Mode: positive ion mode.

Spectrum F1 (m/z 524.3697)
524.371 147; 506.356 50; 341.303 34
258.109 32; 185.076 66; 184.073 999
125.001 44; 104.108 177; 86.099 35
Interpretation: LPC 18:0, C26H54NO7P, [M+H]+; lysophosphatidylcholine by its class-specific fragments. The spectrum gives chain length, not branching or attachment site. tR 7.4 min.
Peak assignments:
104.108 = C5H14NO+
125.001 = C2H6O4P+
524.371 = C26H55NO7P+ (precursor)

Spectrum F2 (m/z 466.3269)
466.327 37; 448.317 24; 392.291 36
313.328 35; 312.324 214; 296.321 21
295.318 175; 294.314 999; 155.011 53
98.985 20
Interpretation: Likely formula C23H48NO6P ([M+H]+, ion C23H49NO6P+). Estimated probability 0.98. tR 7.6 min.
Peak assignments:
155.011 = C3H8O5P+
294.314 = C20H40N+
466.327 = C23H49NO6P+ (precursor)
Possible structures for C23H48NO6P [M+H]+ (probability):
9% CCCCCCCCC=CCCCCCCCCNCCOP(=O)(O)OCC(O)CO (in silico)
91% none of these

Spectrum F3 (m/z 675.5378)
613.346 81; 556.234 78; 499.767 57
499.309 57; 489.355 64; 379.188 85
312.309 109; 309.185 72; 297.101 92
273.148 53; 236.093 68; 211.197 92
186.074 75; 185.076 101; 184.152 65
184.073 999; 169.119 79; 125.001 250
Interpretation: Fragments are those of a sphingomyelin. Mass fits SM 32:1;O2, C37H75N2O6P, as [M+H]+. tR 7.8 min.
Peak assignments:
273.148 = C17H21O3+
309.185 = C21H25O2+

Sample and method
Source: Homo sapiens
Acquired on: maXis
Method: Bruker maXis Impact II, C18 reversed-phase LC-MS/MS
Material: sputum
Extract: ethyl acetate and methanol
Clinical group: cystic fibrosis
Project: Longitudinal CF Sputum Samples
Keywords: Cystic Fibrosis
Accession: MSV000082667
